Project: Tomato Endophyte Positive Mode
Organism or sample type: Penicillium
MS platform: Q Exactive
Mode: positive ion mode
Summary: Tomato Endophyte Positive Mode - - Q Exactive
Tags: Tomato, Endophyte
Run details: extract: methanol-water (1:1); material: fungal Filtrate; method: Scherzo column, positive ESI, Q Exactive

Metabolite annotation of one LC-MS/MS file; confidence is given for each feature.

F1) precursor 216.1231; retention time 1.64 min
216.1232;1000 "C10H18NO4+ precursor"
84.0809;754 "C5H10N+"
120.0808;323 "C8H10N+ (loss of C2H8O4)"
72.0810;223 "C4H10N+"
198.1123;198 "C10H16NO3+ (loss of H2O)"
131.9505;176
149.9613;161
110.0714;154
86.0964;109 "C5H12N+"
90.9477;80
70.0654;77 "C4H8N+"
114.0913;70 "C6H12NO+"
126.0913;69 "C7H12NO+ (loss of C3H6O3)"
72.9375;57
157.9660;52
84.0444;50 "C4H6NO+"
151.9764;50
85.0285;49 "C4H5O2+"
Interpretation: Composition C10H18NO4+; not identified further.

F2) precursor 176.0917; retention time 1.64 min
112.0757;1000 "C6H10NO+ (loss of CH2O2 + H2O)"
130.0863;652 "C6H12NO2+ (loss of CH2O2)"
176.0919;297 "C7H14NO4+ precursor"
84.0445;258 "C4H6NO+ (loss of C3H8O3)"
158.0813;254 "C7H12NO3+ (loss of H2O)"
85.0285;68 "C4H5O2+ (loss of C3H9NO2)"
70.0654;65
86.0601;52
84.0810;45 "C5H10N+ (loss of C2H4O4)"
102.0550;43
130.0500;41 "C5H8NO3+ (loss of C2H6O)"
116.0345;36
74.0603;28
130.0659;26
116.0705;25
87.0440;23
88.0392;22
131.0340;21 "C5H7O4+ (loss of C2H7N)"
Interpretation: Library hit: CCNC(CCC(=O)O)C(=O)O; C7H13NO4; [M+H]+. Stereochemistry is not determined.

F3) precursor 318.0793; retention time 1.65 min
318.0794;1000 "C10H17NNaO9+ precursor"
84.0809;174 "C5H10N+"
300.0685;131 "C10H15NNaO8+ (loss of H2O)"
70.0655;118 "C4H8N+"
129.1024;103
86.0964;82 "C5H12N+"
156.0268;71 "C4H7NNaO4+"
86.0602;68 "C4H8NO+"
198.0374;53 "C6H9NNaO5+"
110.0713;50
143.0314;46 "C4H8NaO4+"
143.1174;44
194.0790;42 "C8H13NNaO3+"
201.0605;40 "C5H13O8+"
116.0705;40 "C5H10NO2+"
84.0444;36 "C4H6NO+"
238.0683;36 "C9H13NNaO5+ (loss of CH4O4)"
72.0809;34 "C4H10N+"
Interpretation: Ion formula probably C10H17NNaO9+.

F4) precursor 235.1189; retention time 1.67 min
235.1190;1000 "C11H15N4O2+ precursor"
110.0713;450 "C5H8N3+"
70.0654;171 "C4H8N+"
162.1026;104 "C9H12N3+ (loss of C2H3NO2)"
118.0862;74 "C5H12NO2+"
166.0611;70 "C7H8N3O2+ (loss of C4H7N)"
82.0527;66
189.1315;59
207.1242;55 "C10H15N4O+ (loss of CO)"
144.0655;46
70.0290;32 "C3H4NO+"
74.0604;31 "C3H8NO+"
120.0655;30
102.0549;30 "C4H8NO2+"
217.1083;30 "C11H13N4O+ (loss of H2O)"
84.0809;27 "C5H10N+"
132.0654;27
217.0829;21
Interpretation: Composition C11H15N4O2+; not identified further. Likely class: Carboxylic acids and derivatives.

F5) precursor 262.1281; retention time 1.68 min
216.1231;1000 "C10H18NO4+ (loss of CH2O2)"
244.1177;892 "C11H18NO5+ (loss of H2O)"
262.1282;835 "C11H20NO6+ precursor"
72.0810;528 "C4H10N+"
198.1124;379 "C10H16NO3+ (loss of CH2O2 + H2O)"
84.0809;341 "C5H10N+"
118.0862;316 "C5H12NO2+"
97.0285;233 "C5H5O2+"
130.0863;204 "C6H12NO2+"
112.0393;159 "C5H6NO2+"
234.1333;145 "C10H20NO5+ (loss of CO)"
127.0388;144 "C6H7O3+"
102.0914;131 "C5H12NO+"
143.0577;121
145.0606;109
150.0914;109 "C9H12NO+"
87.0315;108
196.0966;108 "C10H14NO3+ (loss of CH6O3)"
Interpretation: Composition C11H20NO6+; not identified further. Likely class: Carboxylic acids and derivatives.

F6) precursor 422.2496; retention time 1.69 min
84.0809;1000 "C5H10N+"
338.2071;644 "C17H28N3O4+ (loss of CH8O4)"
241.1546;494 "C12H21N2O3+"
82.0652;400 "C5H8N+"
195.1491;281 "C11H19N2O+"
422.2495;276 "C18H36N3O8+ precursor"
386.2288;148 "C18H32N3O6+ (loss of 2 H2O)"
404.2393;146 "C18H34N3O7+ (loss of H2O)"
81.0336;126 "C5H5O+"
225.1235;122 "C11H17N2O3+"
368.2181;110 "C18H30N3O5+ (loss of 3 H2O)"
243.1701;83 "C12H23N2O3+"
260.1965;68 "C12H26N3O3+"
110.0601;63 "C6H8NO+"
179.1178;61 "C10H15N2O+"
86.0965;54 "C5H12N+"
210.1127;49 "C11H16NO3+"
228.1228;46 "C11H18NO4+"
Interpretation: Likely formula C18H35N3O8 ([M+H]+, ion C18H36N3O8+).

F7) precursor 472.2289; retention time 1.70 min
84.0809;1000 "C5H10N+"
388.1869;725 "C20H26N3O5+ (loss of CH8O4)"
82.0653;515 "C5H8N+"
291.1334;510 "C15H19N2O4+"
472.2284;260 "C21H34N3O9+ precursor"
245.1286;166 "C14H17N2O2+"
436.2081;155 "C21H30N3O7+ (loss of 2 H2O)"
81.0336;148 "C5H5O+"
418.1978;142 "C21H28N3O6+ (loss of 3 H2O)"
454.2191;133 "C21H32N3O8+ (loss of H2O)"
225.1235;117 "C11H17N2O3+"
70.0654;101 "C4H8N+"
179.1181;88 "C10H15N2O+"
136.0757;84 "C8H10NO+"
110.0601;77 "C6H8NO+"
310.1754;72 "C15H24N3O4+"
293.1501;62 "C15H21N2O4+"
129.1023;60 "C6H13N2O+"
Interpretation: Likely formula C21H33N3O9 ([M+H]+, ion C21H34N3O9+). Likely class: Carboxylic acids and derivatives.
Chance of each structure for C21H33N3O9 [M+H]+: NCCCCC(NCC(=O)C(O)C(O)C(O)CO)C(=O)NC(Cc1ccc(O)cc1)C(=O)O (in silico), p=6%; NC(CCCCNCC(=O)C(O)C(O)C(O)CO)C(=O)NC(Cc1ccc(O)cc1)C(=O)O (in silico), p=5%; something else, p=89%

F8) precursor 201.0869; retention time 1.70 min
86.0601;1000 "C4H8NO+"
201.0869;722 "C8H13N2O4+ precursor"
155.0814;361 "C7H11N2O2+ (loss of CH2O2)"
173.0921;148 "C7H13N2O3+ (loss of CO)"
183.0764;91 "C8H11N2O3+ (loss of H2O)"
141.0657;61 "C6H9N2O2+ (loss of C2H4O2)"
137.0709;59 "C7H9N2O+ (loss of CH2O2 + H2O)"
114.0549;57 "C5H8NO2+ (loss of C3H5NO2)"
70.0655;28
153.0657;26
127.0866;21
Interpretation: Likely formula C8H12N2O4 ([M+H]+, ion C8H13N2O4+).
Chance of each structure: O=C1C(CO)N=C(O)C2CC(O)CN12 as [M+H]+, p=27%; 1-acetyl-3-(hydroxymethyl)-6-methylpiperazine-2,5-dione, CC(=O)N1C(=O)C(CO)NC(=O)C1C as [M+H]+, p=4%; Serinyl-Hydroxyproline, NC(CO)C(=O)N1CC(O)CC1C(=O)O as [M+H-H2O]+, p=4%; Hydroxyprolyl-Serine, O=C(O)C(CO)NC(=O)C1CC(O)CN1 as [M+H-H2O]+, p=3%; something else, p=62%

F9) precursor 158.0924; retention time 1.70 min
158.0924;1000 "C6H12N3O2+ precursor"
112.0869;614 "C5H10N3+ (loss of CH2O2)"
70.0654;240 "C4H8N+ (loss of C2H4N2O2)"
141.0657;34 "C6H9N2O2+ (loss of NH3)"
115.0865;31 "C5H11N2O+ (loss of HNCO)"
113.0708;28 "C5H9N2O+ (loss of CH3NO)"
116.0706;28 "C5H10NO2+ (loss of CH2N2)"
146.9612;18
95.0603;17
128.9506;17
125.0024;15
71.0494;15
98.0600;15
85.0761;13
Interpretation: Composition C6H12N3O2+; not identified further.

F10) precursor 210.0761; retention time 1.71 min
87.0441;1000 "C4H7O2+"
124.0393;764 "C6H6NO2+ (loss of C4H6O2)"
210.0760;395 "C10H12NO4+ precursor"
84.0809;190
192.0482;116
129.1023;107
126.0382;103
70.0655;84 "C4H8N+"
125.0345;79
164.0554;62
164.0682;55
120.0806;54 "C8H10N+ (loss of C2H2O4)"
192.1012;52
164.1070;50
86.0966;45
124.0757;45 "C7H10NO+ (loss of C3H2O3)"
84.0445;45 "C4H6NO+"
140.0346;42 "C6H6NO3+ (loss of C4H6O)"
Interpretation: Composition C10H12NO4+; not identified further.

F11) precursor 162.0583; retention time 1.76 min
116.0528;1000 "C5H10NS+ (loss of CH2O2)"
73.0109;491 "C3H5S+ (loss of C3H7NO2)"
90.0372;470 "C3H8NS+ (loss of C3H4O2)"
75.0265;305 "C3H7S+ (loss of C3H5NO2)"
162.0582;201 "C6H12NO2S+ precursor"
70.0654;189 "C4H8N+ (loss of C2H4O2S)"
102.0549;189 "C4H8NO2+ (loss of C2H4S)"
99.0263;69 "C5H7S+ (loss of CH5NO2)"
100.0392;38
144.0479;35
84.0445;32
74.0603;27
128.0706;24
134.0633;24
102.0914;22
Interpretation: Composition C6H12NO2S+; not identified further.
Chance of each structure for C6H11NO2S [M+H]+: 2-methyl-1,3-thiazinane-4-carboxylic acid, CC1NC(C(=O)O)CCS1, p=7%; 2-(ethenylamino)-4-sulfanylbutanoic acid, C=CNC(CCS)C(=O)O, p=6%; O=C1SCCC1NCCO (in silico), p=5%; something else, p=82%

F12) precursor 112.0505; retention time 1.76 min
112.0505;1000 "C4H6N3O+ precursor"
95.0239;166 "C4H3N2O+ (loss of NH3)"
70.0290;45 "C3H4NO+ (loss of CH2N2)"
96.0079;31
94.0399;17 "C4H4N3+ (loss of H2O)"
70.0654;8
70.9421;7
84.0809;5
71.9296;5
Interpretation: Composition C4H6N3O+; not identified further.

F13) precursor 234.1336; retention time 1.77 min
188.1282;1000 "C9H18NO3+ (loss of CH2O2)"
86.0965;387 "C5H12N+"
128.1070;316 "C7H14NO+"
132.1019;231 "C6H14NO2+"
234.1335;214 "C10H20NO5+ precursor"
174.1125;131 "C8H16NO3+ (loss of C2H4O2)"
131.9505;114
149.9612;109
170.1175;77 "C9H16NO2+ (loss of CH2O2 + H2O)"
88.0394;77 "C3H6NO2+"
96.0444;68 "C5H6NO+"
84.0809;64 "C5H10N+"
152.1072;62 "C9H14NO+ (loss of CH6O4)"
187.9769;61
198.1123;61 "C10H16NO3+ (loss of 2 H2O)"
98.0964;60 "C6H12N+"
158.1176;59 "C8H16NO2+ (loss of C2H4O3)"
185.9610;49
Interpretation: Likely formula C10H19NO5 ([M+H]+, ion C10H20NO5+). Likely class: Carboxylic acids and derivatives.
Chance of each structure for C10H19NO5 [M+H]+: CC(C)CC(NCC(O)CC(=O)O)C(=O)O (in silico), p=16%; something else, p=84%

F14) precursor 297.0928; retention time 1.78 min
106.9984;1000 "C3H7S2+"
180.0148;567 "C5H10NO2S2+"
148.0427;358 "C5H10NO2S+"
102.0372;199 "C4H8NS+"
297.0927;182 "C10H21N2O4S2+ precursor"
131.0162;133 "C5H7O2S+"
73.0109;110
150.0584;79 "C5H12NO2S+"
70.0654;51
85.0108;42
115.0627;38
84.0809;37
110.0712;36
113.0056;35 "C5H5OS+"
116.0706;26 "C5H10NO2+"
Interpretation: Level 3: C10H20N2O4S2 | [M+H]+ | Penicillamine disulfide or isomer | CC(C)(SSC(C)(C)C(N)C(=O)O)C(N)C(=O)O

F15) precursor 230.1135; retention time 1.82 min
184.1081;1000 "C8H14N3O2+ (loss of CH2O2)"
70.0654;342 "C4H8N+"
149.0710;166 "C8H9N2O+ (loss of CH7NO3)"
230.1134;123 "C9H16N3O4+ precursor"
166.0976;113 "C8H12N3O+ (loss of CH2O2 + H2O)"
98.0600;42 "C5H8NO+"
86.0601;38
167.0816;33
194.0812;33
97.0285;22
Interpretation: Likely formula C9H15N3O4 ([M+H]+, ion C9H16N3O4+).

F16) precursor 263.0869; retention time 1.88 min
130.0499;1000 "C5H8NO3+"
84.0445;914 "C4H6NO+"
70.0290;681 "C3H4NO+"
148.0604;620 "C5H10NO4+"
102.0549;518 "C4H8NO2+"
217.0820;390 "C8H13N2O5+ (loss of CH2O2)"
74.0239;304 "C2H4NO2+"
263.0872;301 "C9H15N2O7+ precursor"
88.0394;161 "C3H6NO2+"
182.0449;121 "C8H8NO4+ (loss of CH7NO3)"
245.0770;99 "C9H13N2O6+ (loss of H2O)"
199.0712;92 "C8H11N2O4+ (loss of CH2O2 + H2O)"
228.0503;78 "C9H10NO6+ (loss of H2O + NH3)"
136.0396;42 "C7H6NO2+"
172.0608;38
154.0499;32
86.0965;31
210.0395;28
Interpretation: Likely formula C9H14N2O7 ([M+H]+, ion C9H15N2O7+).
Chance of each structure for C9H14N2O7 [M+H]+: beta-Asp-Glu, NC(CC(=O)NC(CCC(=O)O)C(=O)O)C(=O)O, p=28%; Asp-Glu, NC(CC(=O)O)C(=O)NC(CCC(=O)O)C(=O)O, p=4%; something else, p=68%

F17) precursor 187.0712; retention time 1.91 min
141.0658;1000 "C6H9N2O2+ (loss of CH2O2)"
95.0604;438 "C5H7N2+ (loss of C2H4O4)"
187.0713;436 "C7H11N2O4+ precursor"
99.0553;402 "C4H7N2O+ (loss of C3H4O3)"
169.0607;245 "C7H9N2O3+ (loss of H2O)"
127.0501;139 "C5H7N2O2+ (loss of C2H4O2)"
139.0585;47
70.0655;46 "C4H8N+"
123.9452;36
90.9478;36
71.0606;31
128.9506;27
181.9504;23
146.9611;23
163.9404;23
Interpretation: Likely formula C7H10N2O4 ([M+H]+, ion C7H11N2O4+).
Chance of each structure for C7H10N2O4 [M+H]+: CC1=NC(C(=O)O)CC(C(=O)O)N1 (in silico), p=12%; O=C(O)C1=NCCCC(C(=O)O)N1 (in silico), p=5%; something else, p=83%

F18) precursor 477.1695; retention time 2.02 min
477.1689;1000 "C17H30N2NaO12+ precursor"
274.0895;178 "C9H17NNaO7+"
346.1111;103 "C12H21NNaO9+"
256.0792;72 "C9H15NNaO6+"
226.0686;65 "C8H13NNaO5+"
459.1583;57 "C17H28N2NaO11+ (loss of H2O)"
244.0787;30 "C8H15NNaO6+"
286.0905;20 "C10H17NNaO7+"
302.0190;11
86.0965;11 "C5H12N+"
112.0998;11
70.0289;10 "C3H4NO+"
346.0093;10
208.0580;9 "C8H11NNaO4+"
87.0554;9 "C3H7N2O+"
138.0553;9 "C7H8NO2+"
345.1028;8 "C11H21O12+"
132.1021;8 "C6H14NO2+"
Interpretation: Likely formula C17H30N2O12 ([M+Na]+, ion C17H30N2NaO12+).
Chance of each structure for C17H30N2O12 [M+Na]+: CC(=O)NC1C(O)OC(CO)C(OC2OC(CO)C(O)C(O)C2NC(=O)C(C)O)C1O (in silico), p=12%; CC(=O)NC1C(OC2C(CO)OC(O)C(NC(=O)C(C)O)C2O)OC(CO)C(O)C1O (in silico), p=5%; (NAG)(MUR)-None, CC(=O)NC1C(OC2C(CO)OC(O)C(N)C2OC(C)C(=O)O)OC(CO)C(O)C1O, p=4%; CC(=O)NC1C(OCC2OC(O)C(NC(=O)C(C)O)C(O)C2O)OC(CO)C(O)C1O (in silico), p=4%; something else, p=75%

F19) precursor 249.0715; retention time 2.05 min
134.0448;1000 "C4H8NO4+"
88.0394;859 "C3H6NO2+"
70.0290;782 "C3H4NO+"
74.0239;756 "C2H4NO2+"
116.0342;357 "C4H6NO3+"
249.0715;302 "C8H13N2O7+ precursor"
203.0664;288 "C7H11N2O5+ (loss of CH2O2)"
185.0556;106 "C7H9N2O4+ (loss of CH2O2 + H2O)"
158.0450;73 "C6H8NO4+ (loss of C2H5NO3)"
231.0614;66 "C8H11N2O6+ (loss of H2O)"
149.0121;48
131.0018;46
130.0499;41 "C5H8NO3+"
157.0609;25
110.0714;22
231.1424;22
86.0966;21
Interpretation: Formula C8H12N2O7, ion [M+H]+. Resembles Aspartyl-Aspartate (NC(CC(=O)O)C(=O)NC(CC(=O)O)C(=O)O) but not peak for peak; possibly an isomer.

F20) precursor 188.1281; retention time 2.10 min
142.1227;1000 "C8H16NO+ (loss of CH2O2)"
188.1282;517 "C9H18NO3+ precursor"
86.0965;299 "C5H12N+"
124.1121;132 "C8H14N+ (loss of CH2O2 + H2O)"
170.1176;117 "C9H16NO2+ (loss of H2O)"
98.0964;86 "C6H12N+ (loss of C3H6O3)"
70.0654;82 "C4H8N+"
128.1071;77 "C7H14NO+ (loss of C2H4O2)"
128.0706;60 "C6H10NO2+ (loss of C3H8O)"
84.0445;56 "C4H6NO+"
84.0808;53 "C5H10N+"
86.0602;52 "C4H8NO+"
72.0810;52 "C4H10N+"
114.0550;51 "C5H8NO2+ (loss of C4H10O)"
71.0734;51
158.1181;49 "C8H16NO2+ (loss of CH2O)"
96.0444;44 "C5H6NO+ (loss of C4H12O2)"
85.0285;43 "C4H5O2+"
Interpretation: Composition C9H18NO3+; not identified further. Possibly formed in the source.
